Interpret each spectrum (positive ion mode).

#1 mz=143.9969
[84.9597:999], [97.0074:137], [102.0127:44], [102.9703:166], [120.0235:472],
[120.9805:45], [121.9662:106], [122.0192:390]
No confident match or formula. Elutes at 112 s.

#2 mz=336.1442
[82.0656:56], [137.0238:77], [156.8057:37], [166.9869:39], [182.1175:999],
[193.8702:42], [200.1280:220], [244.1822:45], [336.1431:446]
Likely formula C17H21NO6 ([M+H]+, ion C17H22NO6+). Elutes at 113 s.
Peak assignments: 82.0656 C5H8N+ | 137.0238 C7H5O3+ | 182.1175 C10H16NO2+ | 200.1280 C10H18NO3+ | 336.1431 C17H22NO6+ precursor
Ranked candidates for C17H21NO6 [M+H]+: COC(=O)C1C(OC(=O)c2ccc(O)c(O)c2)CC2CCC1N2C (in silico) (0.22) | not listed (0.78)

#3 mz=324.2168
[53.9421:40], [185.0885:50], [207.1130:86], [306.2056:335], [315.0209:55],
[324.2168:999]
The ion is C18H30NO4+. Elutes at 123 s.
Peak assignments: 306.2056 C18H28NO3+ (loss of H2O) | 324.2168 C18H30NO4+ precursor
Ranked candidates for C18H29NO4 [M+H]+: CCC(O)c1ccc(OCC(O)CN2CCCCC2)c(OC)c1 (0.27) | not listed (0.73)

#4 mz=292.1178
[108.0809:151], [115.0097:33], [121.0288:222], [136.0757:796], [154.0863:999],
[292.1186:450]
The ion is C15H18NO5+. Elutes at 131 s.
Peak assignments: 108.0809 C7H10N+ | 121.0288 C7H5O2+ | 136.0757 C8H10NO+ | 154.0863 C8H12NO2+ | 292.1186 C15H18NO5+ precursor

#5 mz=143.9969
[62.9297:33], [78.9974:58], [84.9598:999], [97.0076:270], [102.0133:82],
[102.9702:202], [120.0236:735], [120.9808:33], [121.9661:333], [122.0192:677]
Unknown. Elutes at 145 s.

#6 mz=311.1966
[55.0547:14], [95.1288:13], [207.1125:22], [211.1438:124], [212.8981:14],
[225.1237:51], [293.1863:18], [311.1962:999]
Tentative composition C16H27N2O4+. Elutes at 147 s.
Peak assignments: 55.0547 C4H7+ | 207.1125 C11H15N2O2+ | 211.1438 C11H19N2O2+ | 225.1237 C11H17N2O3+ (loss of C5H10O) | 293.1863 C16H25N2O3+ (loss of H2O) | 311.1962 C16H27N2O4+ precursor

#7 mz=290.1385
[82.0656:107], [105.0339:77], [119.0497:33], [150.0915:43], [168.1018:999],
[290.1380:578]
[M+H]+ of C16H19NO4: Benzoylecgonine, CN1C2CCC1C(C(=O)O)C(OC(=O)c1ccccc1)C2. Elutes at 151 s.
Peak assignments: 82.0656 C5H8N+ | 105.0339 C7H5O+ benzoyl | 150.0915 C9H12NO+ | 168.1018 C9H14NO2+ | 290.1380 C16H20NO4+ precursor
Ranked candidates for C16H19NO4 [M+H]+: Benzoylecgonine, CN1C2CCC1C(C(=O)O)C(OC(=O)c1ccccc1)C2 (0.90) | not listed (0.10)

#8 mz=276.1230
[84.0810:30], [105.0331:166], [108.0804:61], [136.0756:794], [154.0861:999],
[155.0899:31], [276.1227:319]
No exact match. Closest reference: Norcocaine, COC(=O)C1C2CCC(CC1OC(=O)c1ccccc1)N2 ([M+H]+ 290.1387), shifted by -14.0157 (-CH2). Formula C15H17NO4, [M+H]+. Probably one CH2 fewer (demethylated form or lower homolog); the site is not known. Elutes at 155 s.
Peak assignments: 105.0331 C7H5O+ | 108.0804 C7H10N+ | 136.0756 C8H10NO+ | 154.0861 C8H12NO2+ | 276.1227 C15H18NO4+ precursor

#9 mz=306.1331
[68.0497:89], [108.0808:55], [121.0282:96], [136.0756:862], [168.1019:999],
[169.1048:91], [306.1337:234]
Likely formula C16H19NO5 ([M+H]+, ion C16H20NO5+). Elutes at 158 s.
Peak assignments: 68.0497 C4H6N+ | 108.0808 C7H10N+ | 121.0282 C7H5O2+ | 136.0756 C8H10NO+ | 168.1019 C9H14NO2+ | 306.1337 C16H20NO5+ precursor
Ranked candidates for C16H19NO5 [M+H]+: COC(=O)C1C2CCC(CC1OC(=O)c1cccc(O)c1)N2 (in silico) (0.11) | not listed (0.89)

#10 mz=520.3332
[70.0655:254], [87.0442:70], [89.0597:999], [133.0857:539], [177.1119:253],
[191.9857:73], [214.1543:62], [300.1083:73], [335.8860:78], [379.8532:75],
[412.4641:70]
The ion is C22H50NO12+. Elutes at 174 s.
Peak assignments: 87.0442 C4H7O2+ | 89.0597 C4H9O2+ | 133.0857 C6H13O3+ | 177.1119 C8H17O4+

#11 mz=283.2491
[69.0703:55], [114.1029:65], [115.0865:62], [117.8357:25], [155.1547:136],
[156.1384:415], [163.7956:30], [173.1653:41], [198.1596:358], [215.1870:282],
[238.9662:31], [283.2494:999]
Likely formula C15H30N4O ([M+H]+, ion C15H31N4O+). Elutes at 202 s.
Peak assignments: 69.0703 C5H9+ | 114.1029 C5H12N3+ | 115.0865 C5H11N2O+ | 155.1547 C9H19N2+ | 156.1384 C9H18NO+ | 173.1653 C9H21N2O+ | 198.1596 C10H20N3O+ (loss of C5H11N) | 215.1870 C10H23N4O+ (loss of C5H8) | 283.2494 C15H31N4O+ precursor

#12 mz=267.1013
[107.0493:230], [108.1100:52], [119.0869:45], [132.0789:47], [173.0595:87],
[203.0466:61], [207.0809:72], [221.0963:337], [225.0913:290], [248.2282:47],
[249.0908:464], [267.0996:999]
No confident match or formula. Elutes at 206 s.

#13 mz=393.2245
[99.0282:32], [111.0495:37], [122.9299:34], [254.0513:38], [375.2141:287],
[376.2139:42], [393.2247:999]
Likely formula C20H34O6 ([M+Na]+, ion C20H34NaO6+). Elutes at 234 s.
Peak assignments: 375.2141 C20H32NaO5+ (loss of H2O) | 393.2247 C20H34NaO6+ precursor
Ranked candidates for C20H34O6 [M+Na]+: 6-keto-PGF1a, CCCCCC(O)C=CC1C(O)CC(O)C1CC(=O)CCCCC(=O)O (0.30) | Kalmanol, CC1(O)CC2(O)CC(O)C3(O)C(CC(O)C3(C)C)C(C)(O)C3CCC1C32 (0.07) | grayanotoxin III, CC1(O)CC23CC(O)C4(O)C(CC(O)C4(C)C)C(C)(O)C2CCC1C3O (0.06) | not listed (0.57)

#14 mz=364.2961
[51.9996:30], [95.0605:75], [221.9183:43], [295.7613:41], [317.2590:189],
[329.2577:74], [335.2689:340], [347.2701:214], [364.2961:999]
The ion is C21H38N3O2+. Elutes at 237 s.
Peak assignments: 95.0605 C5H7N2+ | 317.2590 C20H33N2O+ (loss of CH5NO) | 329.2577 C21H33N2O+ (loss of H2O + NH3) | 335.2689 C20H35N2O2+ (loss of CH3N) | 347.2701 C21H35N2O2+ (loss of NH3) | 364.2961 C21H38N3O2+ precursor

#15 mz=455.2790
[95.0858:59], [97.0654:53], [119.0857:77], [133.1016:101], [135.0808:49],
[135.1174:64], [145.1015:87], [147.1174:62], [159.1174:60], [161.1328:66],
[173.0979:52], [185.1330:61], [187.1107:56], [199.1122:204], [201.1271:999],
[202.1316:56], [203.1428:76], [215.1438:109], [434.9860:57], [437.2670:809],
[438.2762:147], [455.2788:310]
The ion is C28H39O5+. Elutes at 267 s.
Peak assignments: 95.0858 C7H11+ | 97.0654 C6H9O+ | 119.0857 C9H11+ | 133.1016 C10H13+ | 135.0808 C9H11O+ | 135.1174 C10H15+ | 145.1015 C11H13+ | 147.1174 C11H15+ | 159.1174 C12H15+ | 161.1328 C12H17+ | 185.1330 C14H17+ | 199.1122 C14H15O+ | 201.1271 C14H17O+ | 203.1428 C14H19O+ | 215.1438 C15H19O+ | 437.2670 C28H37O4+ (loss of H2O) | 438.2762 C28H38O4+• | 455.2788 C28H39O5+ precursor

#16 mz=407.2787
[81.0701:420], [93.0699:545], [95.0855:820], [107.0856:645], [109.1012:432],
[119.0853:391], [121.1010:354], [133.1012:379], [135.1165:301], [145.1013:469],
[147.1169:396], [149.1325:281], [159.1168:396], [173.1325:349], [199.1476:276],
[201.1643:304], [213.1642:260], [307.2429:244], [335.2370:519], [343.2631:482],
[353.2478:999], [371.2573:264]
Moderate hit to 3-alpha-7-beta-12-keto, CC(CCC(=O)O)C1CCC2C3C(O)CC4CC(O)CCC4(C)C3CC(=O)C12C; C24H38O5 as [M+H]+. The formula is firmer than the structure. The spectrum does not separate it from CC(CCC(=O)O)C1CCC2C3C(=O)C(O)C4CC(O)CCC4(C)C3CCC12C. Elutes at 301 s.
Peak assignments: 81.0701 C6H9+ | 93.0699 C7H9+ | 95.0855 C7H11+ | 107.0856 C8H11+ | 109.1012 C8H13+ | 119.0853 C9H11+ | 121.1010 C9H13+ | 133.1012 C10H13+ | 135.1165 C10H15+ | 145.1013 C11H13+ | 147.1169 C11H15+ | 149.1325 C11H17+ | 159.1168 C12H15+ | 173.1325 C13H17+ | 199.1476 C15H19+ | 213.1642 C16H21+ | 307.2429 C23H31+ | 335.2370 C24H31O+ (loss of H8O4) | 343.2631 C23H35O2+ (loss of CH2O2 + H2O) | 353.2478 C24H33O2+ (loss of 3 H2O) | 371.2573 C24H35O3+ (loss of 2 H2O)

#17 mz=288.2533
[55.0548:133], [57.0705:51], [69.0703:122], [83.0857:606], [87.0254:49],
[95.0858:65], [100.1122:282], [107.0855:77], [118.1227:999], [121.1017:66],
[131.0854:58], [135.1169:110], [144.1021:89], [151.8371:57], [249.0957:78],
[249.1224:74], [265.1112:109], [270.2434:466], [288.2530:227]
Likely formula C16H33NO3 ([M+H]+, ion C16H34NO3+). Elutes at 305 s.
Peak assignments: 55.0548 C4H7+ | 57.0705 C4H9+ | 69.0703 C5H9+ | 83.0857 C6H11+ | 95.0858 C7H11+ | 100.1122 C6H14N+ | 107.0855 C8H11+ | 118.1227 C6H16NO+ | 121.1017 C9H13+ | 131.0854 C10H11+ | 135.1169 C10H15+ | 144.1021 C7H14NO2+ | 270.2434 C16H32NO2+ (loss of H2O) | 288.2530 C16H34NO3+ precursor

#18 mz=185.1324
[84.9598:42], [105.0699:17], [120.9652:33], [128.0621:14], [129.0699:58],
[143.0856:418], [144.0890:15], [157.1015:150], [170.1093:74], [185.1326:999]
The ion is C14H17+. Elutes at 308 s.
Peak assignments: 105.0699 C8H9+ (loss of C6H8) | 129.0699 C10H9+ (loss of C4H8) | 143.0856 C11H11+ (loss of C3H6) | 157.1015 C12H13+ (loss of C2H4) | 170.1093 C13H14+• | 185.1326 C14H17+ precursor

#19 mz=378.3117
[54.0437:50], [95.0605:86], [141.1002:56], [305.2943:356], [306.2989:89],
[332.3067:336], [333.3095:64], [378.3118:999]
Likely formula C22H39N3O2 ([M+H]+, ion C22H40N3O2+). Class: Carboxylic acids and derivatives. Elutes at 322 s.
Peak assignments: 95.0605 C5H7N2+ | 305.2943 C20H37N2+ (loss of C2H3NO2) | 332.3067 C21H38N3+ (loss of CH2O2) | 378.3118 C22H40N3O2+ precursor
Ranked candidates for C22H39N3O2 [M+H]+: CCCCCCCCCCCCCCCC1NC(C(=O)O)Cc2[nH]cnc21 (in silico) (0.19) | not listed (0.81)

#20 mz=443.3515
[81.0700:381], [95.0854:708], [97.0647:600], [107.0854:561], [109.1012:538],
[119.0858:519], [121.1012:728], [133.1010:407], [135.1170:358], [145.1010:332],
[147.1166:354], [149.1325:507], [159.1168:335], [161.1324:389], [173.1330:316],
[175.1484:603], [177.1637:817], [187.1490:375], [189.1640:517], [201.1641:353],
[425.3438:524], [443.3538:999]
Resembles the [M+H-2H2O]+ spectrum of Obeticholic acid (CCC1C(O)C2C3CCC(C(C)CCC(=O)O)C3(C)CCC2C2(C)CCC(O)CC12, m/z 385.3101); the precursor differs by +C3H6O. That gives C29H47O3+. Treat the relationship as a lead only. Elutes at 344 s.
Peak assignments: 81.0700 C6H9+ | 95.0854 C7H11+ | 107.0854 C8H11+ | 109.1012 C8H13+ | 119.0858 C9H11+ | 121.1012 C9H13+ | 133.1010 C10H13+ | 135.1170 C10H15+ | 145.1010 C11H13+ | 147.1166 C11H15+ | 149.1325 C11H17+ | 159.1168 C12H15+ | 161.1324 C12H17+ | 173.1330 C13H17+ | 175.1484 C13H19+ | 177.1637 C13H21+ | 187.1490 C14H19+ | 189.1640 C14H21+ | 201.1641 C15H21+ | 443.3538 C29H47O3+ precursor

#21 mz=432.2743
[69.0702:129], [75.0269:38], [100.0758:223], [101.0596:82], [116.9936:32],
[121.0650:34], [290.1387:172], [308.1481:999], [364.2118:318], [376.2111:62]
Tentative composition C25H38NO5+. Elutes at 358 s.
Peak assignments: 69.0702 C5H9+ | 100.0758 C5H10NO+ | 101.0596 C5H9O2+ | 290.1387 C16H20NO4+ | 308.1481 C16H22NO5+ | 364.2118 C20H30NO5+ (loss of C5H8) | 376.2111 C21H30NO5+ (loss of C4H8)

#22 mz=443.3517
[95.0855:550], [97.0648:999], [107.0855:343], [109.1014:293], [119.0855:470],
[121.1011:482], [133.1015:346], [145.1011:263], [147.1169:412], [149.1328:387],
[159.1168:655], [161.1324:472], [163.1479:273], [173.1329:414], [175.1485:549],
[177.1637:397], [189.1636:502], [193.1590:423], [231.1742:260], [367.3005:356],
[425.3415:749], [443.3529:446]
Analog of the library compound (C=C(C)C1CCC2(C(=O)O)CCC3(C)C(CCC4C5(C)CCC(=O)C(C)(C)C5C(O)CC43C)C12); mass difference -27.9949, -CO. So [M+H]+ of C29H46O3. The formula is firmer than the structure. Elutes at 384 s.
Peak assignments: 95.0855 C7H11+ | 107.0855 C8H11+ | 109.1014 C8H13+ | 119.0855 C9H11+ | 121.1011 C9H13+ | 133.1015 C10H13+ | 145.1011 C11H13+ | 147.1169 C11H15+ | 149.1328 C11H17+ | 159.1168 C12H15+ | 161.1324 C12H17+ | 163.1479 C12H19+ | 173.1329 C13H17+ | 175.1485 C13H19+ | 177.1637 C13H21+ | 189.1636 C14H21+ | 193.1590 C13H21O+ | 231.1742 C16H23O+ | 425.3415 C29H45O2+ (loss of H2O) | 443.3529 C29H47O3+ precursor

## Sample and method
Organism: Rattus
Instrument: Q Exactive
Preparation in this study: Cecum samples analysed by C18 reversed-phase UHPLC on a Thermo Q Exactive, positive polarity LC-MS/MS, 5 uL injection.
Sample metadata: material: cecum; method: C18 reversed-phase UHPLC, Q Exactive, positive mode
Study: SEED - Rat Cecum
Tags: SEED, CMI, rat, cecum
Accession: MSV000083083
